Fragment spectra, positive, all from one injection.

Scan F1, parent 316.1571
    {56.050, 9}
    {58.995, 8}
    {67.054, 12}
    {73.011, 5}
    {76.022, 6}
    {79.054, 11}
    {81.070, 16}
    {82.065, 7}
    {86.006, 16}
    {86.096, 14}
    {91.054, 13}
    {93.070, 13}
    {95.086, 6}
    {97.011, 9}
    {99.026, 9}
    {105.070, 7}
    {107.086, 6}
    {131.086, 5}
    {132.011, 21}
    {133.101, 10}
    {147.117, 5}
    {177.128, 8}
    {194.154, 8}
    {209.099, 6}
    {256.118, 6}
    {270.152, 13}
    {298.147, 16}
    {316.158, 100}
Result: Ion C15H26NO4S+, likely [M+H]+ of C15H25NO4S; structure open. RT = 2.5 min.
Peaks: 56.050 C3H6N+; 58.995 C2H3S+; 67.054 C5H7+; 73.011 C3H5S+; 76.022 C2H6NS+; 79.054 C6H7+; 81.070 C6H9+; 82.065 C5H8N+; 86.006 C3H4NS+; 86.096 C5H12N+; 91.054 C7H7+; 93.070 C7H9+; 95.086 C7H11+; 97.011 C5H5S+; 99.026 C5H7S+; 105.070 C8H9+; 107.086 C8H11+; 131.086 C10H11+; 132.011 C4H6NO2S+; 133.101 C10H13+; 147.117 C11H15+; 177.128 C12H17O+; 194.154 C12H20NO+; 209.099 C12H17OS+; 270.152 C14H24NO2S+; 298.147 C15H24NO3S+; 316.158 C15H26NO4S+ (precursor)
Candidates for C15H25NO4S [M+H]+, with the chance of each: 11% O=C(O)CCCCCCC=CCCC1NC(C(=O)O)CS1 (in silico); 89% not listed

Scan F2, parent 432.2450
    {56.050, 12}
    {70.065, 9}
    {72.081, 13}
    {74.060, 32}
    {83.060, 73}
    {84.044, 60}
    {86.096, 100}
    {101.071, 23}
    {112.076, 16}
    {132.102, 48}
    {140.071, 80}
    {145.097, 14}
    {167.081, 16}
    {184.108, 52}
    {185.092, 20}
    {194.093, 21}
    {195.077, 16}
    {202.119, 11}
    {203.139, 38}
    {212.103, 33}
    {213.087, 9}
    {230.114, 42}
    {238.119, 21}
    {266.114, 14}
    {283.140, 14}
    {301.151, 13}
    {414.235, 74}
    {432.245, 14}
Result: Ion C18H34N5O7+, likely [M+H]+ of C18H33N5O7; structure open. RT = 1.9 min.
Peaks: 56.050 C3H6N+; 70.065 C4H8N+; 72.081 C4H10N+; 74.060 C3H8NO+; 83.060 C4H7N2+; 84.044 C4H6NO+; 86.096 C5H12N+; 101.071 C4H9N2O+; 112.076 C6H10NO+; 132.102 C6H14NO2+; 140.071 C7H10NO2+; 145.097 C6H13N2O2+; 167.081 C8H11N2O2+; 184.108 C8H14N3O2+; 185.092 C8H13N2O3+; 194.093 C9H12N3O2+; 195.077 C9H11N2O3+; 202.119 C8H16N3O3+; 203.139 C9H19N2O3+; 212.103 C9H14N3O3+; 213.087 C9H13N2O4+; 230.114 C9H16N3O4+; 238.119 C11H16N3O3+; 283.140 C12H19N4O4+; 301.151 C12H21N4O5+; 414.235 C18H32N5O6+; 432.245 C18H34N5O7+ (precursor)
Candidates for C18H33N5O7 [M+H]+, with the chance of each: 11% CC(C)CC(NC(=O)C(C)NC(=O)C(NC(=O)C(N)CCC(N)=O)C(C)O)C(=O)O (in silico); 5% CCC(C)C(NC(=O)C(C)NC(=O)C(NC(=O)C(N)CCC(N)=O)C(C)O)C(=O)O (in silico); 84% not listed

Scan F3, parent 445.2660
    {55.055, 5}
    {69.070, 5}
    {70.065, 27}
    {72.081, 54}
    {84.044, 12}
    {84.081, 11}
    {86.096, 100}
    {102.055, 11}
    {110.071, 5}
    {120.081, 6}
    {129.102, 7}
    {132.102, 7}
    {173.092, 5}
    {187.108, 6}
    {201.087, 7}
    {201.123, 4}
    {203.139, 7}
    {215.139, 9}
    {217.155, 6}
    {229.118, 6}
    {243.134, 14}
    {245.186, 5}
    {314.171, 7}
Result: Ion C20H37N4O7+, likely [M+H]+ of C20H36N4O7; structure open. RT = 2.3 min.
Peaks: 55.055 C4H7+; 69.070 C5H9+; 70.065 C4H8N+; 72.081 C4H10N+; 84.044 C4H6NO+; 84.081 C5H10N+; 86.096 C5H12N+; 102.055 C4H8NO2+; 110.071 C5H8N3+; 120.081 C8H10N+; 129.102 C6H13N2O+; 132.102 C6H14NO2+; 173.092 C7H13N2O3+; 187.108 C8H15N2O3+; 201.087 C8H13N2O4+; 201.123 C9H17N2O3+; 203.139 C9H19N2O3+; 215.139 C10H19N2O3+; 217.155 C10H21N2O3+; 229.118 C10H17N2O4+; 243.134 C11H19N2O4+; 245.186 C12H25N2O3+; 314.171 C14H24N3O5+
Candidates for C20H36N4O7 [M+H]+, with the chance of each: 10% CCC(C)C(NC(=O)C(C)NC(=O)C(CCC(=O)O)NC(=O)C(N)CC(C)C)C(=O)O (in silico); 90% not listed

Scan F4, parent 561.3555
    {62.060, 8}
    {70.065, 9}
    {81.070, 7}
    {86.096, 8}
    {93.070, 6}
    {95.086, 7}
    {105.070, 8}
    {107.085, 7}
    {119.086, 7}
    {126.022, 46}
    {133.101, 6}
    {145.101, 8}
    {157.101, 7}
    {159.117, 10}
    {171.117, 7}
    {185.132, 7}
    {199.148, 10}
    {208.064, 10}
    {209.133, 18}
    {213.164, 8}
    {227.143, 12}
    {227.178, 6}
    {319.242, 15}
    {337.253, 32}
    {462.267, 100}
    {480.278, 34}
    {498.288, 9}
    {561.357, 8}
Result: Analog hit: Taurocholic acid | CC(CCC(=O)NCCS(=O)(=O)O)C1CCC2C3C(O)CC4CC(O)CCC4(C)C3CC(O)C12C | [M+NH4]+ | delta +28.0313 | +C2H4. (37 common, 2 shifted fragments) So [M+NH4]+ of C28H49NO7S. The formula is firmer than the structure. RT = 2.5 min.
Peaks: 81.070 C6H9+; 93.070 C7H9+; 95.086 C7H11+; 105.070 C8H9+; 107.085 C8H11+; 119.086 C9H11+; 126.022 C2H8NO3S+; 133.101 C10H13+; 145.101 C11H13+; 157.101 C12H13+; 159.117 C12H15+; 171.117 C13H15+; 185.132 C14H17+; 199.148 C15H19+; 208.064 C7H14NO4S+; 213.164 C16H21+; 227.143 C16H19O+; 319.242 C16H35N2O2S+; 337.253 C16H37N2O3S+; 462.267 C26H40NO4S+; 480.278 C26H42NO5S+; 498.288 C26H44NO6S+; 561.357 C28H53N2O7S+ (precursor)

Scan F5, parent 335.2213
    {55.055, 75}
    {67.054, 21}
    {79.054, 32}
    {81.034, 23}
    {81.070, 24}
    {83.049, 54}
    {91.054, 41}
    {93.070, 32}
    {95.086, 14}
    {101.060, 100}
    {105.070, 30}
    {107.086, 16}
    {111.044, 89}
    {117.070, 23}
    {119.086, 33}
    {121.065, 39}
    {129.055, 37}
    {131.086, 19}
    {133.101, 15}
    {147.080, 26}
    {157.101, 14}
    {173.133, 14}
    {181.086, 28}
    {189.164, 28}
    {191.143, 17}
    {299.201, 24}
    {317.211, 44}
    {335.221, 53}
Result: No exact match. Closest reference: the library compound, CCC=CCC(O)C=CC1C(O)CC2OC(=CCCCC(=O)O)CC21 ([M+H]+ 351.2166), shifted by -15.9949 (-O). (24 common, 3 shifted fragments) Likely C20H30O4, observed as [M+H]+. The scaffold is a hypothesis. RT = 2.5 min.
Peaks: 55.055 C4H7+; 67.054 C5H7+; 79.054 C6H7+; 81.070 C6H9+; 83.049 C5H7O+; 91.054 C7H7+; 93.070 C7H9+; 95.086 C7H11+; 101.060 C5H9O2+; 105.070 C8H9+; 107.086 C8H11+; 111.044 C6H7O2+; 117.070 C9H9+; 119.086 C9H11+; 121.065 C8H9O+; 129.055 C6H9O3+; 131.086 C10H11+; 147.080 C10H11O+; 157.101 C12H13+; 181.086 C10H13O3+; 299.201 C20H27O2+; 317.211 C20H29O3+; 335.221 C20H31O4+ (precursor)

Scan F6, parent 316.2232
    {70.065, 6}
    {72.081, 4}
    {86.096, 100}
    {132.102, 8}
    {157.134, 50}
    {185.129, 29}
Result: Ion C15H30N3O4+, likely [M+H]+ of C15H29N3O4; structure open. RT = 2.3 min.
Peaks: 70.065 C4H8N+; 72.081 C4H10N+; 86.096 C5H12N+; 132.102 C6H14NO2+; 157.134 C8H17N2O+; 185.129 C9H17N2O2+
Candidates for C15H29N3O4 [M+H]+, with the chance of each: 8% Ala-Ile-Ile, CCC(C)C(NC(=O)C(NC(=O)C(C)N)C(C)CC)C(=O)O; 6% Ala-Ile-Leu, CCC(C)C(NC(=O)C(C)N)C(=O)NC(CC(C)C)C(=O)O; 5% Ala-Leu-Ile, CCC(C)C(NC(=O)C(CC(C)C)NC(=O)C(C)N)C(=O)O; 3% Ala-Leu-Leu, CC(C)CC(NC(=O)C(CC(C)C)NC(=O)C(C)N)C(=O)O; 78% not listed

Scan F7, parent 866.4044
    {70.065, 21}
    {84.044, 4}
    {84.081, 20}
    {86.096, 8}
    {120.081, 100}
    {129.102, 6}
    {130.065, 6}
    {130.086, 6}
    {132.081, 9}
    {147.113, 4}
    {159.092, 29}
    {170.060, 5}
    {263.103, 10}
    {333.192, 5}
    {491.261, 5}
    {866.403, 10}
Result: Ion C41H56N9O12+, likely [M+H]+ of C41H55N9O12; structure open. RT = 2.3 min.
Peaks: 70.065 C4H8N+; 84.044 C4H6NO+; 84.081 C5H10N+; 86.096 C5H12N+; 120.081 C8H10N+; 129.102 C6H13N2O+; 130.065 C9H8N+; 130.086 C6H12NO2+; 132.081 C9H10N+; 147.113 C6H15N2O2+; 159.092 C10H11N2+; 170.060 C11H8NO+; 263.103 C13H15N2O4+; 866.403 C41H56N9O12+ (precursor)
Candidates for C41H55N9O12 [M+H]+, with the chance of each: 12% CC(=O)NC(C)C(=O)NC(Cc1ccccc1)C(=O)NC(CC(=O)O)C(=O)NCC(=O)NC(C(=O)NC(Cc1c[nH]c2ccccc12)C(=O)NC(CCCCN)C(=O)O)C(C)O (in silico); 88% not listed

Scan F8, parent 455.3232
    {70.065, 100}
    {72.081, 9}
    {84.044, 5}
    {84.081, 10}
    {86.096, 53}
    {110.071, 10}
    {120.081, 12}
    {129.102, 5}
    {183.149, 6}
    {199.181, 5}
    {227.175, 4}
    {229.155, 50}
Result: The ion is C23H43N4O5+. RT = 2.4 min.
Peaks: 70.065 C4H8N+; 72.081 C4H10N+; 84.044 C4H6NO+; 84.081 C5H10N+; 86.096 C5H12N+; 110.071 C5H8N3+; 120.081 C8H10N+; 129.102 C6H13N2O+; 183.149 C10H19N2O+; 199.181 C11H23N2O+; 227.175 C12H23N2O2+; 229.155 C11H21N2O3+

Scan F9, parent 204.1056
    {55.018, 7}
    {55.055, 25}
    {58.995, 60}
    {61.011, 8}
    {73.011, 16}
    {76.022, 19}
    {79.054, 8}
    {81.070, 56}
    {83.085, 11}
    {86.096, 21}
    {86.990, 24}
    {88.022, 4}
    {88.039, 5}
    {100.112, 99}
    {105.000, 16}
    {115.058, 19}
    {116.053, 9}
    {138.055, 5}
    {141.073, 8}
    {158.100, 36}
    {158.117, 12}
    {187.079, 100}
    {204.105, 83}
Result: Ion C9H18NO2S+, likely [M+H]+ of C9H17NO2S; structure open. RT = 2.3 min.
Peaks: 55.018 C3H3O+; 55.055 C4H7+; 58.995 C2H3S+; 61.011 C2H5S+; 73.011 C3H5S+; 76.022 C2H6NS+; 79.054 C6H7+; 81.070 C6H9+; 83.085 C6H11+; 86.096 C5H12N+; 86.990 C3H3OS+; 88.022 C3H6NS+; 88.039 C3H6NO2+; 100.112 C6H14N+; 105.000 C3H5O2S+; 115.058 C6H11S+; 116.053 C5H10NS+; 141.073 C8H13S+; 158.100 C8H16NS+; 158.117 C8H16NO2+; 187.079 C9H15O2S+; 204.105 C9H18NO2S+ (precursor)
Candidates for C9H17NO2S [M+H]+, with the chance of each: 27% 2-pentyl-1,3-thiazolidine-4-carboxylic acid, CCCCCC1NC(C(=O)O)CS1; 12% 2-pentan-2-yl-1,3-thiazolidine-4-carboxylic acid, CCCC(C)C1NC(C(=O)O)CS1; 4% CC(C)CCC1NC(C(=O)O)CS1 (in silico); 3% CCC(C)CC1NC(C(=O)O)CS1 (in silico); 54% not listed

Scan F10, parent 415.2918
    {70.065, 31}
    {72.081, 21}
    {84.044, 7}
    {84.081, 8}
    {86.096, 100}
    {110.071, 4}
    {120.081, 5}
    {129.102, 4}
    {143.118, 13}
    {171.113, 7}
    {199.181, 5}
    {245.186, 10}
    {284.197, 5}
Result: Ion C20H39N4O5+, likely [M+H]+ of C20H38N4O5; structure open. RT = 2.4 min.
Peaks: 70.065 C4H8N+; 72.081 C4H10N+; 84.044 C4H6NO+; 84.081 C5H10N+; 86.096 C5H12N+; 110.071 C5H8N3+; 120.081 C8H10N+; 129.102 C6H13N2O+; 143.118 C7H15N2O+; 171.113 C8H15N2O2+; 199.181 C11H23N2O+; 245.186 C12H25N2O3+; 284.197 C14H26N3O3+

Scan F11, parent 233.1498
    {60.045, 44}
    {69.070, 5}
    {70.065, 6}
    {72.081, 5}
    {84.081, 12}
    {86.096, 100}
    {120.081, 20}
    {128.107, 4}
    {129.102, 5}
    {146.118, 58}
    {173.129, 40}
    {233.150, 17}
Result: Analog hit: Ser-Ile | CCC(C)C(NC(=O)C(N)CO)C(=O)O | [M+H]+ | delta +14.0157 | +CH2. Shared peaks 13, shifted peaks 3. That gives C10H20N2O4 ([M+H]+). Most simply one more CH2 (methylated form or homolog), position undetermined. The link is tentative. RT = 2.1 min.
Peaks: 60.045 C2H6NO+; 69.070 C5H9+; 70.065 C4H8N+; 72.081 C4H10N+; 84.081 C5H10N+; 86.096 C5H12N+; 128.107 C7H14NO+; 146.118 C7H16NO2+; 173.129 C8H17N2O2+; 233.150 C10H21N2O4+ (precursor)

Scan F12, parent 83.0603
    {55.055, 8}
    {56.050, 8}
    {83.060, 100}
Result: Ion C4H7N2+, likely [M+H]+ of C4H6N2; structure open. RT = 2.4 min.
Peaks: 56.050 C3H6N+; 83.060 C4H7N2+ (precursor)
Candidates for C4H6N2 [M+H]+, with the chance of each: 31% Fomepizole, Cc1cn[nH]c1; 5% 4-methylimidazole, Cc1cnc[nH]1; 4% N-methylpyrazole, Cn1cccn1; 3% 5-methyl-1H-pyrazole, Cc1ccn[nH]1; 3% 1-Methylimidazole, Cn1ccnc1; 54% not listed

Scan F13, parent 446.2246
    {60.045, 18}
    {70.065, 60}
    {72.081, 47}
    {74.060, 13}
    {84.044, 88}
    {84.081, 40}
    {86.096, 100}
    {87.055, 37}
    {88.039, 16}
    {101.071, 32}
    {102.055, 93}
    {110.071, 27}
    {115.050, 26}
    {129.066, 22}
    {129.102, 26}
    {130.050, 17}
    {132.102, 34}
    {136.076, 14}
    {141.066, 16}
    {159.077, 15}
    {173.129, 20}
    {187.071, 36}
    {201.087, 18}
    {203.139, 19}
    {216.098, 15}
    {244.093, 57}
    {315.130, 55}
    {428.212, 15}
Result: Ion C18H32N5O8+, likely [M+H]+ of C18H31N5O8; structure open. Likely class: Carboxylic acids and derivatives. RT = 1.9 min.
Peaks: 60.045 C2H6NO+; 70.065 C4H8N+; 72.081 C4H10N+; 74.060 C3H8NO+; 84.044 C4H6NO+; 84.081 C5H10N+; 86.096 C5H12N+; 87.055 C3H7N2O+; 88.039 C3H6NO2+; 101.071 C4H9N2O+; 102.055 C4H8NO2+; 110.071 C5H8N3+; 115.050 C4H7N2O2+; 129.066 C5H9N2O2+; 129.102 C6H13N2O+; 130.050 C5H8NO3+; 132.102 C6H14NO2+; 136.076 C8H10NO+; 141.066 C6H9N2O2+; 159.077 C6H11N2O3+; 173.129 C8H17N2O2+; 187.071 C7H11N2O4+; 201.087 C8H13N2O4+; 203.139 C9H19N2O3+; 216.098 C8H14N3O4+; 244.093 C9H14N3O5+; 315.130 C12H19N4O6+
Candidates for C18H31N5O8 [M+H]+, with the chance of each: 17% CC(C)CC(NC(=O)C(C)NC(=O)C(CCC(=O)O)NC(=O)CNC(=O)CN)C(=O)O; 83% not listed

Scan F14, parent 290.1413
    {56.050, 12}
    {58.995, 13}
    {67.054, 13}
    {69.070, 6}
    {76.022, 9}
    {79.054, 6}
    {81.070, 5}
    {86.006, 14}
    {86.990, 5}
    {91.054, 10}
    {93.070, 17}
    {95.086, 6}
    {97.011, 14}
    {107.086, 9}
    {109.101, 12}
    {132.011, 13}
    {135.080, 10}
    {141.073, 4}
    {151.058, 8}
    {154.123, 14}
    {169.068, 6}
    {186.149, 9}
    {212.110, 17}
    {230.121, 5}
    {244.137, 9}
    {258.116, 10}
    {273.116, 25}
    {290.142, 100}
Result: Ion C13H24NO4S+, likely [M+H]+ of C13H23NO4S; structure open. RT = 2.4 min.
Peaks: 56.050 C3H6N+; 58.995 C2H3S+; 67.054 C5H7+; 69.070 C5H9+; 76.022 C2H6NS+; 79.054 C6H7+; 81.070 C6H9+; 86.006 C3H4NS+; 86.990 C3H3OS+; 91.054 C7H7+; 93.070 C7H9+; 95.086 C7H11+; 97.011 C5H5S+; 107.086 C8H11+; 109.101 C8H13+; 132.011 C4H6NO2S+; 135.080 C9H11O+; 141.073 C8H13S+; 151.058 C9H11S+; 154.123 C9H16NO+; 169.068 C9H13OS+; 186.149 C10H20NO2+; 212.110 C11H18NOS+; 230.121 C11H20NO2S+; 244.137 C12H22NO2S+; 258.116 C12H20NO3S+; 273.116 C13H21O4S+; 290.142 C13H24NO4S+ (precursor)
Candidates for C13H23NO4S [M+H]+, with the chance of each: 19% COC(=O)CCCCCCCC1NC(C(=O)O)CS1 (in silico); 81% not listed

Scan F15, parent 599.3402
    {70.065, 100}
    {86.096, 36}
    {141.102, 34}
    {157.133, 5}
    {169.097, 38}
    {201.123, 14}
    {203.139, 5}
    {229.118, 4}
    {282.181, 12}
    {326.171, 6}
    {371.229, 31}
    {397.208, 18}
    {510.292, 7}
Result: Ion C27H47N6O9+, likely [M+H]+ of C27H46N6O9; structure open. RT = 2.3 min.
Peaks: 70.065 C4H8N+; 86.096 C5H12N+; 141.102 C7H13N2O+; 157.133 C8H17N2O+; 169.097 C8H13N2O2+; 201.123 C9H17N2O3+; 203.139 C9H19N2O3+; 229.118 C10H17N2O4+; 282.181 C14H24N3O3+; 326.171 C15H24N3O5+; 397.208 C18H29N4O6+; 510.292 C24H40N5O7+

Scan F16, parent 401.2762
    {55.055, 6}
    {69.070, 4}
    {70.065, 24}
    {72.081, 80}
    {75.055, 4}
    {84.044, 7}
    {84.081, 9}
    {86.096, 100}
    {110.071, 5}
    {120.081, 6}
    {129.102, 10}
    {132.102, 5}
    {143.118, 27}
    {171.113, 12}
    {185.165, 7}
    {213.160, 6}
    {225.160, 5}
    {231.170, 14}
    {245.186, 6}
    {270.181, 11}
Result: Ion C19H37N4O5+, likely [M+H]+ of C19H36N4O5; structure open. RT = 2.3 min.
Peaks: 55.055 C4H7+; 69.070 C5H9+; 70.065 C4H8N+; 72.081 C4H10N+; 75.055 C2H7N2O+; 84.044 C4H6NO+; 84.081 C5H10N+; 86.096 C5H12N+; 110.071 C5H8N3+; 120.081 C8H10N+; 129.102 C6H13N2O+; 132.102 C6H14NO2+; 143.118 C7H15N2O+; 171.113 C8H15N2O2+; 185.165 C10H21N2O+; 213.160 C11H21N2O2+; 225.160 C12H21N2O2+; 231.170 C11H23N2O3+; 245.186 C12H25N2O3+; 270.181 C13H24N3O3+

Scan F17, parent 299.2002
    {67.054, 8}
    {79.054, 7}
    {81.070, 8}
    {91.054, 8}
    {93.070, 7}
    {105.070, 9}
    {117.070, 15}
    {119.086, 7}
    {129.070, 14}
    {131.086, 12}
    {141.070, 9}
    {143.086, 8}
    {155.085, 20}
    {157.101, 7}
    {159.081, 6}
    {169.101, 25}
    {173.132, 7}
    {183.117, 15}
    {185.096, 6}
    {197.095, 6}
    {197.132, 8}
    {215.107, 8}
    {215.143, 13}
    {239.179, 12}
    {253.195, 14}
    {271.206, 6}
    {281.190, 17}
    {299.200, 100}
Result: The ion is C20H27O2+. RT = 2.5 min.
Peaks: 67.054 C5H7+; 79.054 C6H7+; 81.070 C6H9+; 91.054 C7H7+; 93.070 C7H9+; 105.070 C8H9+; 117.070 C9H9+; 119.086 C9H11+; 129.070 C10H9+; 131.086 C10H11+; 141.070 C11H9+; 143.086 C11H11+; 155.085 C12H11+; 157.101 C12H13+; 159.081 C11H11O+; 169.101 C13H13+; 173.132 C13H17+; 183.117 C14H15+; 185.096 C13H13O+; 197.095 C14H13O+; 197.132 C15H17+; 215.107 C14H15O2+; 215.143 C15H19O+; 239.179 C18H23+; 253.195 C19H25+; 271.206 C19H27O+; 281.190 C20H25O+; 299.200 C20H27O2+ (precursor)

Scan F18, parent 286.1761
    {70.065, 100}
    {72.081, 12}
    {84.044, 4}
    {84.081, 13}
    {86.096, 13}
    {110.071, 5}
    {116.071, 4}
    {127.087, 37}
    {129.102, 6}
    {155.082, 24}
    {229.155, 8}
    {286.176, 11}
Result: Ion C13H24N3O4+, likely [M+H]+ of C13H23N3O4; structure open. RT = 1.9 min.
Peaks: 70.065 C4H8N+; 72.081 C4H10N+; 84.044 C4H6NO+; 84.081 C5H10N+; 86.096 C5H12N+; 110.071 C5H8N3+; 116.071 C5H10NO2+; 127.087 C6H11N2O+; 129.102 C6H13N2O+; 155.082 C7H11N2O2+; 229.155 C11H21N2O3+; 286.176 C13H24N3O4+ (precursor)
Candidates for C13H23N3O4 [M+H]+, with the chance of each: 16% Gly-Pro-Ile, CCC(C)C(NC(=O)C1CCCN1C(=O)CN)C(=O)O; 10% Gly-Pro-Leu, CC(C)CC(NC(=O)C1CCCN1C(=O)CN)C(=O)O; 74% not listed

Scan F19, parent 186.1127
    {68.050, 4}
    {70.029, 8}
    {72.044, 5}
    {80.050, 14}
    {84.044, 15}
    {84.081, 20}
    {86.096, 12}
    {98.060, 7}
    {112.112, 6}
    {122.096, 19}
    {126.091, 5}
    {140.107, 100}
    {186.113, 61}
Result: The ion is C9H16NO3+. Likely class: Carboxylic acids and derivatives. RT = 2.3 min.
Peaks: 68.050 C4H6N+; 70.029 C3H4NO+; 72.044 C3H6NO+; 80.050 C5H6N+; 84.044 C4H6NO+; 84.081 C5H10N+; 86.096 C5H12N+; 98.060 C5H8NO+; 112.112 C7H14N+; 122.096 C8H12N+; 126.091 C7H12NO+; 140.107 C8H14NO+; 186.113 C9H16NO3+ (precursor)

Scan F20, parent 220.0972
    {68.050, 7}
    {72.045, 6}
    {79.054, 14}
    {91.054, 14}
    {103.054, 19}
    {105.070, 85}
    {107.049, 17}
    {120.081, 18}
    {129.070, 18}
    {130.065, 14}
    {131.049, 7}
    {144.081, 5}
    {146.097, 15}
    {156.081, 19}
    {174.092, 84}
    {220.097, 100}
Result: The ion is C12H14NO3+. RT = 2.3 min.
Peaks: 68.050 C4H6N+; 72.045 C3H6NO+; 79.054 C6H7+; 91.054 C7H7+; 103.054 C8H7+; 105.070 C8H9+; 107.049 C7H7O+; 120.081 C8H10N+; 129.070 C10H9+; 130.065 C9H8N+; 131.049 C9H7O+; 144.081 C10H10N+; 146.097 C10H12N+; 156.081 C11H10N+; 174.092 C11H12NO+; 220.097 C12H14NO3+ (precursor)

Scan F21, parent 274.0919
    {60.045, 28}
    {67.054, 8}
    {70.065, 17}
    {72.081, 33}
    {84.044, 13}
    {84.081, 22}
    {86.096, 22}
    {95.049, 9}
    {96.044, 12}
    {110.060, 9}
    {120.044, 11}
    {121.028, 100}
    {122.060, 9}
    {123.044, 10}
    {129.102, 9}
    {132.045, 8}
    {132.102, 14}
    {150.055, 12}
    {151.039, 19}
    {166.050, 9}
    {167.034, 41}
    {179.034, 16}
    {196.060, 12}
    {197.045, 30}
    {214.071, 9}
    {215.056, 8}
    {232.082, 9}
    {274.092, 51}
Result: The ion is C11H16NO7+. RT = 1.9 min.
Peaks: 60.045 C2H6NO+; 67.054 C5H7+; 70.065 C4H8N+; 72.081 C4H10N+; 84.044 C4H6NO+; 84.081 C5H10N+; 86.096 C5H12N+; 95.049 C6H7O+; 96.044 C5H6NO+; 110.060 C6H8NO+; 120.044 C7H6NO+; 121.028 C7H5O2+; 122.060 C7H8NO+; 123.044 C7H7O2+; 132.045 C8H6NO+; 150.055 C8H8NO2+; 151.039 C8H7O3+; 166.050 C8H8NO3+; 167.034 C8H7O4+; 179.034 C9H7O4+; 196.060 C9H10NO4+; 197.045 C9H9O5+; 214.071 C9H12NO5+; 215.056 C9H11O6+; 232.082 C9H14NO6+; 274.092 C11H16NO7+ (precursor)

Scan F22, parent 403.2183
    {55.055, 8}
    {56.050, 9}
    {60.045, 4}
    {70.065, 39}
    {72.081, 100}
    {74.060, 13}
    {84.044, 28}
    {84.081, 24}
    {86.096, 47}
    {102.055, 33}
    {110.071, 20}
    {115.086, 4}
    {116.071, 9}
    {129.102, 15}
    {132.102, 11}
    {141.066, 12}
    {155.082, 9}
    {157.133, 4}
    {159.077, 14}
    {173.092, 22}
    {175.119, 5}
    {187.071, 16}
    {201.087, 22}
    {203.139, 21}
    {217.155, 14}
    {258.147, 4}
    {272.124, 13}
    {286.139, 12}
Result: Ion C17H31N4O7+, likely [M+H]+ of C17H30N4O7; structure open. Likely class: Polypeptides. RT = 1.9 min.
Peaks: 55.055 C4H7+; 56.050 C3H6N+; 60.045 C2H6NO+; 70.065 C4H8N+; 72.081 C4H10N+; 74.060 C3H8NO+; 84.044 C4H6NO+; 84.081 C5H10N+; 86.096 C5H12N+; 102.055 C4H8NO2+; 110.071 C5H8N3+; 115.086 C5H11N2O+; 116.071 C5H10NO2+; 129.102 C6H13N2O+; 132.102 C6H14NO2+; 141.066 C6H9N2O2+; 155.082 C7H11N2O2+; 157.133 C8H17N2O+; 159.077 C6H11N2O3+; 173.092 C7H13N2O3+; 175.119 C6H15N4O2+; 187.071 C7H11N2O4+; 201.087 C8H13N2O4+; 203.139 C9H19N2O3+; 217.155 C10H21N2O3+; 272.124 C11H18N3O5+; 286.139 C12H20N3O5+

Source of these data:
Organism: Mus musculus
Mass spectrometer: Q Exactive
Preparation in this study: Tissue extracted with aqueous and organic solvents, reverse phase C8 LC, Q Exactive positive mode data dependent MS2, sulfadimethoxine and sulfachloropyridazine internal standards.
Sample: health: Chagas disease; material: small intestine tissue; method: C8 reverse phase, positive mode, Q Exactive ddMS2; setting: ileum; distance from anus: 15 cm; time: 89 days post infection; treatment: Trypanosoma cruzi infection
Project: Mice GIMap Small-Intestine Positive
Repository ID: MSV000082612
